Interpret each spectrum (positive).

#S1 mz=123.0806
**INTENSE** 79.0182 [C5H3O+ loss of C3H8], 88.0233, 123.0806 [C8H11O+ precursor]
**MODERATE** 70.0129
**FAINT** 79.0544, 80.0496, 81.0701 [C6H9+ loss of C2H2O], 82.0653, 83.0606, 95.0493, 95.0857 [C7H11+ loss of CO], 97.0287, 105.0701
Identity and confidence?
Ion C8H11O+, likely [M+H]+ of C8H10O; structure open. tR 929 s.

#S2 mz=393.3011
**INTENSE** 95.0858 [C7H11+], 107.0858 [C8H11+], 109.1014 [C8H13+], 135.0807 [C9H11O+], 361.2750 [C23H37O3+ loss of CH4O]
**MODERATE** 81.0704 [C6H9+], 83.0860 [C6H11+], 93.0702 [C7H9+], 97.0650 [C6H9O+], 105.0702 [C8H9+], 109.0649 [C7H9O+], 121.1017 [C9H13+], 123.0806 [C8H11O+], 123.1171 [C9H15+], 135.1176 [C10H15+], 137.1328 [C10H17+], 165.0912 [C10H13O2+], 177.1279 [C12H17O+]
Which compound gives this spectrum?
Composition C24H41O4+; not identified further. tR 858 s.

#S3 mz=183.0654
**INTENSE** 81.0702 [C6H9+], 95.0494 [C6H7O+ loss of C3H4O3], 99.0443 [C5H7O2+ loss of C4H4O2], 101.0236 [C4H5O3+ loss of C5H6O], 109.0649 [C7H9O+ loss of C2H2O3], 111.0444 [C6H7O2+ loss of C3H4O2], 113.0600 [C6H9O2+ loss of C3H2O2], 113.9639, 123.0443 [C7H7O2+ loss of C2H4O2], 123.0807, 131.9745, 132.9589, 137.0600 [C8H9O2+ loss of CH2O2], 141.0548 [C7H9O3+ loss of C2H2O], 155.9747, 165.0553 [C9H9O3+ loss of H2O], 165.1026, 183.0656 [C9H11O4+ precursor]
What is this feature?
Composition C9H11O4+; not identified further. tR 958 s.

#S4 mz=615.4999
**INTENSE** 81.0702 [C6H9+], 93.0701 [C7H9+], 95.0857 [C7H11+], 107.0858 [C8H11+], 109.1015 [C8H13+], 337.2740 [C21H37O3+], 615.4999 [C39H67O5+ precursor]
**MODERATE** 79.0545 [C6H7+], 83.0857 [C6H11+], 91.0544 [C7H7+], 105.0701 [C8H9+], 119.0858 [C9H11+], 121.1014 [C9H13+], 131.0860 [C10H11+], 133.1014 [C10H13+], 135.1169 [C10H15+], 145.1015 [C11H13+], 597.4887 [C39H65O4+ loss of H2O]
What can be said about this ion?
Composition C39H67O5+; not identified further. Class: Glycerolipids. tR 853 s.

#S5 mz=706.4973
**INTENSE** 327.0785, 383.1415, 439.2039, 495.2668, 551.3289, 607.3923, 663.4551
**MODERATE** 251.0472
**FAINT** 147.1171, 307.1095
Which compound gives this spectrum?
No confident match or formula. tR 874 s.

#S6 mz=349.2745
**INTENSE** 123.0806 [C8H11O+], 179.1434 [C12H19O+], 349.2745 [C22H37O3+ precursor]
**MODERATE** 81.0702 [C6H9+], 109.0650 [C7H9O+]
**FAINT** 71.0860, 79.0545, 93.0700, 95.0857 [C7H11+], 99.0807, 105.0700, 107.0857, 109.1015, 119.0856, 121.1011, 193.1592, 293.2109, 331.2631
Identity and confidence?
Composition C22H37O3+; not identified further. Class: Fatty Acyls. tR 843 s.

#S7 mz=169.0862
**INTENSE** 81.0702 [C6H9+ loss of C3H4O3], 109.0651 [C7H9O+ loss of C2H4O2], 123.0806 [C8H11O+ loss of CH2O2]
**MODERATE** 79.0545 [C6H7+ loss of C3H6O3], 95.0857 [C7H11+ loss of C2H2O3], 109.1012, 111.0443 [C6H7O2+ loss of C3H6O], 126.0916, 127.0755 [C7H11O2+ loss of C2H2O], 169.0862 [C9H13O3+ precursor]
**FAINT** 95.0495, 99.0808 [C6H11O+ loss of C3H2O2], 111.0809, 113.0596 [C6H9O2+ loss of C3H4O], 123.1171, 126.1278, 141.0912, 151.1121
Best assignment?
Ion C9H13O3+, likely [M+H]+ of C9H12O3; structure open. tR 846 s.
Structure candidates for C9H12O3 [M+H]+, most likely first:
3-methyl-2-(3-oxobutyl)-2H-furan-5-one, CC(=O)CCC1OC(=O)C=C1C, p=0.40
3,5-dimethyl-5-(2-oxopropyl)furan-2-one, CC(=O)CC1(C)C=C(C)C(=O)O1, p=0.10
CC(=O)CCC1=C(C)COC1=O (in silico), p=0.05
something else, p=0.45

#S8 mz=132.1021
**INTENSE** 86.0966 [C5H12N+ loss of CH2O2], 121.9664
**MODERATE** 132.1022 [C6H14NO2+ precursor]
**FAINT** 87.0442, 103.9555
Best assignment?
Ion C6H14NO2+, likely [M+H]+ of C6H13NO2; structure open. Class: Carboxylic acids and derivatives. tR 919 s.
Structure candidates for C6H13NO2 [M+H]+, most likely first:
Isoleucine, CCC(C)C(N)C(=O)O, p=0.11
butylaminomethyl formate, CCCCNCOC=O, p=0.04
Leucine, CC(C)CC(N)C(=O)O, p=0.03
something else, p=0.82

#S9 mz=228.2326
**INTENSE** 228.2327 [C14H30NO+ precursor]
**MODERATE** 70.0656 [C4H8N+], 83.0858 [C6H11+], 84.0810 [C5H10N+], 97.1014 [C7H13+]
**FAINT** 71.0859 [C5H11+], 81.0703 [C6H9+], 85.1013, 95.0857 [C7H11+], 98.0967 [C6H12N+], 109.1013, 111.1171 [C8H15+], 114.9688, 137.9848, 158.9596, 176.9703, 204.9646, 210.2219 [C14H28N+ loss of H2O]
What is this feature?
Ion C14H30NO+, likely [M+H]+ of C14H29NO; structure open. tR 846 s.
Structure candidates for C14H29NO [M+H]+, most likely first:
N-tetradecylidenehydroxylamine, CCCCCCCCCCCCCC=NO, p=0.15
something else, p=0.85

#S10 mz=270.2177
**INTENSE** 168.1020 [C9H14NO2+], 225.1603 [C12H21N2O2+ loss of C2H7N], 270.2176 [C14H28N3O2+ precursor]
**MODERATE** 98.0602 [C5H8NO+], 126.0915 [C7H12NO+], 140.1070 [C8H14NO+], 207.1494 [C12H19N2O+ loss of C2H9NO]
**FAINT** 90.0010, 167.1186 [C9H15N2O+], 246.2812
Annotation?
Ion C14H28N3O2+, likely [M+H]+ of C14H27N3O2; structure open. tR 896 s.

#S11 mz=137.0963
**INTENSE** 95.0858 [C7H11+ loss of C2H2O], 137.0964 [C9H13O+ precursor]
**MODERATE** 79.0545 [C6H7+ loss of C3H6O], 81.0703 [C6H9+ loss of C3H4O], 91.0543 [C7H7+ loss of C2H6O], 109.0650 [C7H9O+ loss of C2H4], 109.1014 [C8H13+ loss of CO], 122.0729 [C8H10O+•]
**FAINT** 93.0700 [C7H9+ loss of C2H4O], 94.0406, 95.0493 [C6H7O+ loss of C3H6], 110.0601, 119.0355, 119.0855 [C9H11+ loss of H2O], 120.0445, 121.0651 [C8H9O+ loss of CH4], 128.9507, 129.9788
Annotation?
Composition C9H13O+; not identified further. tR 846 s.
Structure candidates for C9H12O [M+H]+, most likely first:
4-Ethyl-2-methylphenol, CCc1ccc(O)c(C)c1, p=0.05
2-Ethyl-6-methylphenol, CCc1cccc(C)c1O, p=0.04
Cc1ccc(C(C)O)cc1, p=0.04
2-Ethyl-4-methylphenol, CCc1cc(C)ccc1O, p=0.03
something else, p=0.84

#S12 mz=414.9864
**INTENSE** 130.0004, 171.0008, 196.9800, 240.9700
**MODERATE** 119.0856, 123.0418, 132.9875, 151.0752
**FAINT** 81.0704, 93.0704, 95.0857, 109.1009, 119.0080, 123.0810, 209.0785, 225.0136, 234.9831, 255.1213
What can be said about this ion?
Unknown. tR 819 s.

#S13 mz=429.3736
**INTENSE** 163.1122 [C11H15O+], 165.0914 [C10H13O2+], 429.3737 [C29H49O2+ precursor]
**MODERATE** 71.0860 [C5H11+], 81.0702 [C6H9+], 85.1014 [C6H13+], 95.0858 [C7H11+], 137.0963 [C9H13O+], 149.0965 [C10H13O+], 175.1123 [C12H15O+], 177.0914 [C11H13O2+], 191.1070 [C12H15O2+], 205.1228 [C13H17O2+], 219.1384 [C14H19O2+]
**FAINT** 109.1015 [C8H13+], 135.0806, 201.1280, 401.3409
Annotation?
Composition C29H49O2+; not identified further. Class: Prenol lipids. tR 858 s.

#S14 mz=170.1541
**INTENSE** 128.1436 [C8H18N+ loss of C2H2O], 170.1541 [C10H20NO+ precursor]
**MODERATE** 111.1170 [C8H15+ loss of C2H5NO]
**FAINT** 72.0813, 99.0844, 102.8999, 153.0597
Identity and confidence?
Ion C10H20NO+, likely [M+H]+ of C10H19NO; structure open. tR 923 s.

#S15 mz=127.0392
**INTENSE** 127.0392 [C6H7O3+ precursor]
**MODERATE** 71.0495 [C4H7O+ loss of C2O2], 81.0338 [C5H5O+ loss of CH2O2], 99.0442 [C5H7O2+ loss of CO], 109.0286 [C6H5O2+ loss of H2O]
**FAINT** 81.0701, 83.0129 [C4H3O2+ loss of C2H4O], 83.0494 [C5H7O+ loss of CO2], 84.9598, 84.9921, 85.0286 [C4H5O2+ loss of C2H2O], 85.9634, 97.0288, 109.0650, 110.0238, 116.9720, 120.9809, 121.9671
What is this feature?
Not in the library, but it fragments like patulin (O=C1C=C2C(=CCOC2O)O1) offset by -27.9949 = -CO. Ion C6H7O3+, neutral C6H6O3. The formula is firmer than the structure. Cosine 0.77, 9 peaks. tR 935 s.

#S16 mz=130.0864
**INTENSE** 84.0446 [C4H6NO+ loss of C2H6O]
**MODERATE** 84.0810 [C5H10N+ loss of CH2O2], 87.0042, 87.0442 [C4H7O2+ loss of C2H5N], 97.0078, 112.0759 [C6H10NO+ loss of H2O], 130.0864 [C6H12NO2+ precursor]
**FAINT** 70.0655, 78.9973, 88.0757, 88.9527, 113.9638, 115.0629, 120.0237
What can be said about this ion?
Composition C6H12NO2+; not identified further. tR 938 s.

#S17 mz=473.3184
**INTENSE** 249.0676 [C13H14O3P+], 305.1301 [C17H22O3P+], 361.1931 [C21H30O3P+], 417.2560 [C25H38O3P+ loss of C4H8]
**FAINT** 91.0968, 91.1031, 147.1165, 155.1087, 227.9955, 249.0912, 305.6728, 395.4671, 473.3246
Annotation?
Ion C29H46O3P+, likely [M+H]+ of C29H45O3P; structure open. Class: Benzene and substituted derivatives. tR 891 s.
Structure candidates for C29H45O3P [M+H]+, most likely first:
CC(C)(C)c1ccc(OP(C)(=O)Oc2ccc(C(C)(C)C)cc2C(C)(C)C)c(C(C)(C)C)c1, p=0.25
bis(2,4-ditert-butylphenyl) methyl phosphite, COP(Oc1ccc(C(C)(C)C)cc1C(C)(C)C)Oc1ccc(C(C)(C)C)cc1C(C)(C)C, p=0.14
Cc1cc(C(C)(C)C)c(OP(O)Oc2ccc(C(C)(C)C)cc2C(C)(C)C)c(C(C)(C)C)c1, p=0.11
something else, p=0.50

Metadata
Source: Solanum lycopersicum
Acquired on: Q Exactive
Preparation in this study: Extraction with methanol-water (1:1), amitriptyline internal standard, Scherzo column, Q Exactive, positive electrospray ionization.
Sample metadata: extract: methanol-water (1:1); method: Scherzo column, positive ESI, Q Exactive; material: Endocarp
Data set: Tomato Endophyte Positive Mode
Tags: Tomato, Endophyte
